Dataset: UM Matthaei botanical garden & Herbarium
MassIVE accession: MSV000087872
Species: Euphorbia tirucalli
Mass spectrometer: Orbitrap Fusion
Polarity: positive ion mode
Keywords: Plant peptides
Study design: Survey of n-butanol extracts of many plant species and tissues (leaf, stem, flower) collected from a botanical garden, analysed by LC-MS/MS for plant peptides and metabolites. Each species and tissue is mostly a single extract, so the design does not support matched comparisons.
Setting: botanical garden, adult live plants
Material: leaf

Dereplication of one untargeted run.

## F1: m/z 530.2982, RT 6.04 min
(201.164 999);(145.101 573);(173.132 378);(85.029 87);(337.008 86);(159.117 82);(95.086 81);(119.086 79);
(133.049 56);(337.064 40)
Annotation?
C26H44NO10+; most likely C26H40O10 as [M+NH4]+. No structure assigned.
Peak assignments: 85.029 = C4H5O2+; 95.086 = C7H11+; 119.086 = C9H11+; 133.049 = C5H9O4+; 145.101 = C11H13+; 159.117 = C12H15+; 173.132 = C13H17+; 201.164 = C15H21+

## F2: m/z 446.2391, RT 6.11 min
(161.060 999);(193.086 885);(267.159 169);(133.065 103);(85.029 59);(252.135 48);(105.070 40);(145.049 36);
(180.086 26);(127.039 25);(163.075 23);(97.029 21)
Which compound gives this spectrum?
C21H36NO9+; most likely C21H32O9 as [M+NH4]+. No structure assigned. Likely class: Organooxygen compounds.
Ranked candidates for C21H32O9 [M+NH4]+: 0.48 CCCCOCC=Cc1cc(OC)c(OC2OC(CO)C(O)C(O)C2O)c(OC)c1; 0.52 something else
Peak assignments: 85.029 = C4H5O2+; 105.070 = C8H9+; 133.065 = C9H9O+; 161.060 = C10H9O2+; 193.086 = C11H13O3+; 267.159 = C15H23O4+ loss of C6H13NO5

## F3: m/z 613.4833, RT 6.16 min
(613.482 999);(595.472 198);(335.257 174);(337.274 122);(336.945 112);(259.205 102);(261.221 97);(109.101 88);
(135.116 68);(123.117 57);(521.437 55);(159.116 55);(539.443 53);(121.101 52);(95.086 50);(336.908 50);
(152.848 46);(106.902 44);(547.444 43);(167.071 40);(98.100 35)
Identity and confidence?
Ion formula probably C39H65O5+.
Peak assignments: 95.086 = C7H11+; 109.101 = C8H13+; 121.101 = C9H13+; 123.117 = C9H15+; 159.116 = C12H15+; 167.071 = C9H11O3+; 261.221 = C18H29O+; 337.274 = C21H37O3+; 521.437 = C36H57O2+ loss of C3H8O3; 595.472 = C39H63O4+ loss of H2O; 613.482 = precursor

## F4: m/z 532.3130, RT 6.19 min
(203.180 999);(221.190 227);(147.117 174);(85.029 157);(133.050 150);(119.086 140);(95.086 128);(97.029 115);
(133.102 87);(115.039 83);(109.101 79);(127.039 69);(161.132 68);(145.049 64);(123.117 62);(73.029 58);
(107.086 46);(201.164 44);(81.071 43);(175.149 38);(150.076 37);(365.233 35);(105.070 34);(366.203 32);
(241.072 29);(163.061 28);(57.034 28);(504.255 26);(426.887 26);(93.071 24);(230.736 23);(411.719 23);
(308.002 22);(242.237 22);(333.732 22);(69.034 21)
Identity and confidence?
C26H46NO10+; most likely C26H42O10 as [M+NH4]+. No structure assigned. Likely class: Prenol lipids.
Peak assignments: 73.029 = C3H5O2+; 81.071 = C6H9+; 85.029 = C4H5O2+; 95.086 = C7H11+; 97.029 = C5H5O2+; 107.086 = C8H11+; 109.101 = C8H13+; 115.039 = C5H7O3+; 119.086 = C9H11+; 123.117 = C9H15+; 133.050 = C5H9O4+; 133.102 = C10H13+; 145.049 = C6H9O4+; 147.117 = C11H15+; 161.132 = C12H17+; 201.164 = C15H21+; 203.180 = C15H23+; 221.190 = C15H25O+

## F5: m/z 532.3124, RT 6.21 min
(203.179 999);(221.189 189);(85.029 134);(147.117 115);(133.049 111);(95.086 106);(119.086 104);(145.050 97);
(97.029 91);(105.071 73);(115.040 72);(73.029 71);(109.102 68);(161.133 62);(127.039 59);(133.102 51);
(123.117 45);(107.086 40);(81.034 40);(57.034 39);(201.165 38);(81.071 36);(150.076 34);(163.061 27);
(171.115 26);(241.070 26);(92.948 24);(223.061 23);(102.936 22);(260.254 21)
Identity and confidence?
C26H46NO10+; most likely C26H42O10 as [M+NH4]+. No structure assigned.
Peak assignments: 73.029 = C3H5O2+; 81.034 = C5H5O+; 85.029 = C4H5O2+; 95.086 = C7H11+; 97.029 = C5H5O2+; 105.071 = C8H9+; 107.086 = C8H11+; 109.102 = C8H13+; 115.040 = C5H7O3+; 119.086 = C9H11+; 123.117 = C9H15+; 133.049 = C5H9O4+; 133.102 = C10H13+; 145.050 = C6H9O4+; 147.117 = C11H15+; 161.133 = C12H17+; 203.179 = C15H23+; 221.189 = C15H25O+

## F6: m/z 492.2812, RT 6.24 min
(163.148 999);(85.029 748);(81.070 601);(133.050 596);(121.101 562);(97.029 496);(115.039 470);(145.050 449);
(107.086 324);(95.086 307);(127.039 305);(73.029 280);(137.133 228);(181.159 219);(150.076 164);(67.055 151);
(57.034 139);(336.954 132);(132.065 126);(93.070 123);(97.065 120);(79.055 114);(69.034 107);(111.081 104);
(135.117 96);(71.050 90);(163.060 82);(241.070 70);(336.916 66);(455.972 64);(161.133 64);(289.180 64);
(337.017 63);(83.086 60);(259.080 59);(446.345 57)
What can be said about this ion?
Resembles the [M+NH4]+ spectrum of Linalyl beta-vicianoside (C=CC(C)(CCC=C(C)C)OC1OC(COC2OCC(O)C(O)C2O)C(O)C(O)C1O, m/z 466.2647); the precursor differs by +C2H2. (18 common, 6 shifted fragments) Formula C23H38O10, [M+NH4]+. The scaffold is a hypothesis.
Peak assignments: 57.034 = C3H5O+; 67.055 = C5H7+; 69.034 = C4H5O+; 71.050 = C4H7O+; 73.029 = C3H5O2+; 79.055 = C6H7+; 81.070 = C6H9+; 83.086 = C6H11+; 85.029 = C4H5O2+; 93.070 = C7H9+; 95.086 = C7H11+; 97.029 = C5H5O2+; 107.086 = C8H11+; 115.039 = C5H7O3+; 121.101 = C9H13+; 133.050 = C5H9O4+; 135.117 = C10H15+; 137.133 = C10H17+; 145.050 = C6H9O4+; 150.076 = C5H12NO4+; 163.060 = C6H11O5+; 163.148 = C12H19+

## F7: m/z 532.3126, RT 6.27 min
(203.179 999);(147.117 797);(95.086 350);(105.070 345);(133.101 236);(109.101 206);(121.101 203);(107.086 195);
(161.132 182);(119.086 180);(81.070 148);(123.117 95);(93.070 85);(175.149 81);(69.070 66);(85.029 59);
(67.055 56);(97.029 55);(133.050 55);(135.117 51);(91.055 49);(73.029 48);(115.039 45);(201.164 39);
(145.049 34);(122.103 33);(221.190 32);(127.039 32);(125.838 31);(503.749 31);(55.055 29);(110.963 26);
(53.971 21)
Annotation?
C26H46NO10+; most likely C26H42O10 as [M+NH4]+. No structure assigned.
Peak assignments: 67.055 = C5H7+; 69.070 = C5H9+; 73.029 = C3H5O2+; 81.070 = C6H9+; 85.029 = C4H5O2+; 91.055 = C7H7+; 93.070 = C7H9+; 95.086 = C7H11+; 97.029 = C5H5O2+; 105.070 = C8H9+; 107.086 = C8H11+; 109.101 = C8H13+; 115.039 = C5H7O3+; 119.086 = C9H11+; 121.101 = C9H13+; 123.117 = C9H15+; 133.050 = C5H9O4+; 133.101 = C10H13+; 135.117 = C10H15+; 147.117 = C11H15+; 161.132 = C12H17+; 175.149 = C13H19+; 203.179 = C15H23+

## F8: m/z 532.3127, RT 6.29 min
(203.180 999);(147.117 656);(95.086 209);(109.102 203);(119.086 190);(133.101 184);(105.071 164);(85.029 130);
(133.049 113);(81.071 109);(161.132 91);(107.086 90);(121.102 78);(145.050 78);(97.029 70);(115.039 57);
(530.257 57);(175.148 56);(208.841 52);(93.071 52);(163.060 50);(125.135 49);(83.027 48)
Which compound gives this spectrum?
C26H46NO10+; most likely C26H42O10 as [M+NH4]+. No structure assigned.
Peak assignments: 81.071 = C6H9+; 85.029 = C4H5O2+; 93.071 = C7H9+; 95.086 = C7H11+; 97.029 = C5H5O2+; 105.071 = C8H9+; 107.086 = C8H11+; 109.102 = C8H13+; 115.039 = C5H7O3+; 119.086 = C9H11+; 121.102 = C9H13+; 133.049 = C5H9O4+; 133.101 = C10H13+; 145.050 = C6H9O4+; 147.117 = C11H15+; 161.132 = C12H17+; 163.060 = C6H11O5+; 203.180 = C15H23+

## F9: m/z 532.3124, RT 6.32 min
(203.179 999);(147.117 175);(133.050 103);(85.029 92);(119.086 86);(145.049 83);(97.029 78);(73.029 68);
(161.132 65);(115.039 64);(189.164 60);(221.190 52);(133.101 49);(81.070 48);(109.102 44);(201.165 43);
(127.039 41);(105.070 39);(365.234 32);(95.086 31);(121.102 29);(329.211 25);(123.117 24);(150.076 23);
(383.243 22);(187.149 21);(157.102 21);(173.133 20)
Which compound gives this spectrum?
C26H46NO10+; most likely C26H42O10 as [M+NH4]+. No structure assigned.
Peak assignments: 73.029 = C3H5O2+; 81.070 = C6H9+; 85.029 = C4H5O2+; 97.029 = C5H5O2+; 109.102 = C8H13+; 115.039 = C5H7O3+; 119.086 = C9H11+; 133.050 = C5H9O4+; 133.101 = C10H13+; 145.049 = C6H9O4+; 147.117 = C11H15+; 161.132 = C12H17+; 189.164 = C14H21+; 201.165 = C15H21+; 203.179 = C15H23+; 221.190 = C15H25O+

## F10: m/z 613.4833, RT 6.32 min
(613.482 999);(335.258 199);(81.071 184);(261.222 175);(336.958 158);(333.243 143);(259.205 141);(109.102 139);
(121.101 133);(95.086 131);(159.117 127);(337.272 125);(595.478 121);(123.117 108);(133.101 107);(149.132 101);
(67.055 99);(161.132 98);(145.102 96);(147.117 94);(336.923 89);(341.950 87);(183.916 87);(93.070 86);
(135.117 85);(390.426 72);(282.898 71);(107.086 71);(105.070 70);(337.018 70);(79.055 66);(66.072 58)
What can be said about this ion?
C39H65O5+; most likely C39H64O5 as [M+H]+. No structure assigned. Likely class: Glycerolipids.
Peak assignments: 67.055 = C5H7+; 79.055 = C6H7+; 81.071 = C6H9+; 93.070 = C7H9+; 95.086 = C7H11+; 105.070 = C8H9+; 107.086 = C8H11+; 109.102 = C8H13+; 121.101 = C9H13+; 123.117 = C9H15+; 133.101 = C10H13+; 135.117 = C10H15+; 145.102 = C11H13+; 147.117 = C11H15+; 149.132 = C11H17+; 159.117 = C12H15+; 161.132 = C12H17+; 259.205 = C18H27O+; 261.222 = C18H29O+; 333.243 = C21H33O3+; 335.258 = C21H35O3+; 613.482 = precursor

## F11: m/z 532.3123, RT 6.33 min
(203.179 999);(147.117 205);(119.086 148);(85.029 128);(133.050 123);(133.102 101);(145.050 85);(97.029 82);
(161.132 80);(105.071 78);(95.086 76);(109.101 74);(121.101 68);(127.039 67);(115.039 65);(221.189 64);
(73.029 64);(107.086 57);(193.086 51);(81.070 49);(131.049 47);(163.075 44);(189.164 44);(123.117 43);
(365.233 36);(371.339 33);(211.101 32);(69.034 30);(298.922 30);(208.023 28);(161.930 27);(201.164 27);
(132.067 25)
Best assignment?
C26H46NO10+; most likely C26H42O10 as [M+NH4]+. No structure assigned.
Peak assignments: 73.029 = C3H5O2+; 81.070 = C6H9+; 85.029 = C4H5O2+; 95.086 = C7H11+; 97.029 = C5H5O2+; 105.071 = C8H9+; 107.086 = C8H11+; 109.101 = C8H13+; 115.039 = C5H7O3+; 119.086 = C9H11+; 121.101 = C9H13+; 123.117 = C9H15+; 131.049 = C9H7O+; 133.050 = C5H9O4+; 133.102 = C10H13+; 145.050 = C6H9O4+; 147.117 = C11H15+; 161.132 = C12H17+; 163.075 = C10H11O2+; 189.164 = C14H21+; 193.086 = C11H13O3+; 203.179 = C15H23+

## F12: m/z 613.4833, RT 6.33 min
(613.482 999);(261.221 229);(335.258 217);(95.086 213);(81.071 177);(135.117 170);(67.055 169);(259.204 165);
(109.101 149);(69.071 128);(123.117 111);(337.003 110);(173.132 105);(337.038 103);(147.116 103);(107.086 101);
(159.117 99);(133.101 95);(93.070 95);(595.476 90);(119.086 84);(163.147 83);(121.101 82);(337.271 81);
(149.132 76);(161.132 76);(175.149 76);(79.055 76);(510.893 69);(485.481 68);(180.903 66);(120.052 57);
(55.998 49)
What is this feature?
C39H65O5+; most likely C39H64O5 as [M+H]+. No structure assigned.
Peak assignments: 67.055 = C5H7+; 69.071 = C5H9+; 79.055 = C6H7+; 81.071 = C6H9+; 93.070 = C7H9+; 95.086 = C7H11+; 107.086 = C8H11+; 109.101 = C8H13+; 119.086 = C9H11+; 121.101 = C9H13+; 123.117 = C9H15+; 133.101 = C10H13+; 135.117 = C10H15+; 147.116 = C11H15+; 149.132 = C11H17+; 159.117 = C12H15+; 161.132 = C12H17+; 173.132 = C13H17+; 175.149 = C13H19+; 261.221 = C18H29O+; 335.258 = C21H35O3+; 595.476 = C39H63O4+ loss of H2O; 613.482 = precursor

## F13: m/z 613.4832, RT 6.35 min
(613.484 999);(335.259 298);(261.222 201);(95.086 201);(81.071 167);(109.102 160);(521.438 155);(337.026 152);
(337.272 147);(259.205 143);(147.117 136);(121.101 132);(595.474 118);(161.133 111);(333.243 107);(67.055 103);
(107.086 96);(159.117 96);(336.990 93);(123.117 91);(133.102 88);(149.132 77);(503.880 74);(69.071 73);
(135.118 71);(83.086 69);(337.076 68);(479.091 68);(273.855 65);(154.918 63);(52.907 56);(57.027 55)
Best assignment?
C39H65O5+; most likely C39H64O5 as [M+H]+. No structure assigned.
Peak assignments: 67.055 = C5H7+; 69.071 = C5H9+; 81.071 = C6H9+; 83.086 = C6H11+; 95.086 = C7H11+; 107.086 = C8H11+; 109.102 = C8H13+; 121.101 = C9H13+; 123.117 = C9H15+; 133.102 = C10H13+; 135.118 = C10H15+; 147.117 = C11H15+; 149.132 = C11H17+; 159.117 = C12H15+; 161.133 = C12H17+; 261.222 = C18H29O+; 333.243 = C21H33O3+; 335.259 = C21H35O3+; 521.438 = C36H57O2+ loss of C3H8O3; 595.474 = C39H63O4+ loss of H2O; 613.484 = precursor

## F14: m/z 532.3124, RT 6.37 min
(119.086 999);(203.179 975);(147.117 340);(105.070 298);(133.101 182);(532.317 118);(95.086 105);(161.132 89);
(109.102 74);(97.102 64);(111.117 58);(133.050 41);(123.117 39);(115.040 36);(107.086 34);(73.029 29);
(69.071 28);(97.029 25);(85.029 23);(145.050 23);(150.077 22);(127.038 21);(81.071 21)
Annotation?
C26H46NO10+; most likely C26H42O10 as [M+NH4]+. No structure assigned.
Peak assignments: 95.086 = C7H11+; 97.102 = C7H13+; 105.070 = C8H9+; 109.102 = C8H13+; 111.117 = C8H15+; 119.086 = C9H11+; 133.050 = C5H9O4+; 133.101 = C10H13+; 147.117 = C11H15+; 161.132 = C12H17+; 203.179 = C15H23+; 532.317 = precursor

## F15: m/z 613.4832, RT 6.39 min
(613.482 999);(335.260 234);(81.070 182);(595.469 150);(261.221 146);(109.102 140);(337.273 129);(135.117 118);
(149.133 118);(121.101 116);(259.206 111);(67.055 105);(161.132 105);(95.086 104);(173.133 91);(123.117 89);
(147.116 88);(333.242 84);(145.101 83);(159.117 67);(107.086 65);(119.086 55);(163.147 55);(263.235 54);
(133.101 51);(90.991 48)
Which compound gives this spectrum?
C39H65O5+; most likely C39H64O5 as [M+H]+. No structure assigned.
Peak assignments: 67.055 = C5H7+; 81.070 = C6H9+; 95.086 = C7H11+; 107.086 = C8H11+; 109.102 = C8H13+; 119.086 = C9H11+; 121.101 = C9H13+; 123.117 = C9H15+; 133.101 = C10H13+; 135.117 = C10H15+; 145.101 = C11H13+; 147.116 = C11H15+; 149.133 = C11H17+; 159.117 = C12H15+; 161.132 = C12H17+; 173.133 = C13H17+; 259.206 = C18H27O+; 261.221 = C18H29O+; 333.242 = C21H33O3+; 335.260 = C21H35O3+; 337.273 = C21H37O3+; 613.482 = precursor

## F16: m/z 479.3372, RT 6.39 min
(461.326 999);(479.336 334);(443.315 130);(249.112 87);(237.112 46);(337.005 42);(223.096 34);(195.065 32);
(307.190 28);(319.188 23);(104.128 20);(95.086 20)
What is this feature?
C28H47O6+; most likely C28H46O6 as [M+H]+. No structure assigned.
Peak assignments: 237.112 = C13H17O4+; 249.112 = C14H17O4+; 443.315 = C28H43O4+ loss of 2 H2O; 461.326 = C28H45O5+ loss of H2O; 479.336 = precursor

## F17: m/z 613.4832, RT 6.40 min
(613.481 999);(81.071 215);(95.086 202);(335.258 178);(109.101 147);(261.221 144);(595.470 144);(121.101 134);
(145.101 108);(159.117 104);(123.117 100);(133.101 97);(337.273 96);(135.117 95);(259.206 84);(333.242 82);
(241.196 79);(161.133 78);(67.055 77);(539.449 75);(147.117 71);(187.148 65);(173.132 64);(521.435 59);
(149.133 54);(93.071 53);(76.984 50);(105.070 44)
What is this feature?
C39H65O5+; most likely C39H64O5 as [M+H]+. No structure assigned.
Peak assignments: 67.055 = C5H7+; 81.071 = C6H9+; 93.071 = C7H9+; 95.086 = C7H11+; 105.070 = C8H9+; 109.101 = C8H13+; 121.101 = C9H13+; 123.117 = C9H15+; 133.101 = C10H13+; 135.117 = C10H15+; 145.101 = C11H13+; 147.117 = C11H15+; 149.133 = C11H17+; 159.117 = C12H15+; 161.133 = C12H17+; 173.132 = C13H17+; 187.148 = C14H19+; 241.196 = C18H25+; 259.206 = C18H27O+; 261.221 = C18H29O+; 333.242 = C21H33O3+; 335.258 = C21H35O3+; 337.273 = C21H37O3+; 521.435 = C36H57O2+ loss of C3H8O3; 539.449 = C36H59O3+ loss of C3H6O2; 613.481 = precursor

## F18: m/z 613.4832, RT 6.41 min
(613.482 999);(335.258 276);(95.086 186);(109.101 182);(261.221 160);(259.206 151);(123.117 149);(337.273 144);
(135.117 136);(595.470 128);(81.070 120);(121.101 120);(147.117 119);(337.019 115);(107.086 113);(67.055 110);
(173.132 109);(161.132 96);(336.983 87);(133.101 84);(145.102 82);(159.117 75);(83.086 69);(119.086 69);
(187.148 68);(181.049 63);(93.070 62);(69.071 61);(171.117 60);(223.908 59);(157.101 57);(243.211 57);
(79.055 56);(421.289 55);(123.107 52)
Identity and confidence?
C39H65O5+; most likely C39H64O5 as [M+H]+. No structure assigned.
Peak assignments: 67.055 = C5H7+; 69.071 = C5H9+; 79.055 = C6H7+; 81.070 = C6H9+; 83.086 = C6H11+; 93.070 = C7H9+; 95.086 = C7H11+; 107.086 = C8H11+; 109.101 = C8H13+; 119.086 = C9H11+; 121.101 = C9H13+; 123.117 = C9H15+; 133.101 = C10H13+; 135.117 = C10H15+; 145.102 = C11H13+; 147.117 = C11H15+; 157.101 = C12H13+; 159.117 = C12H15+; 161.132 = C12H17+; 171.117 = C13H15+; 173.132 = C13H17+; 243.211 = C18H27+; 259.206 = C18H27O+; 261.221 = C18H29O+; 335.258 = C21H35O3+; 337.273 = C21H37O3+; 613.482 = precursor
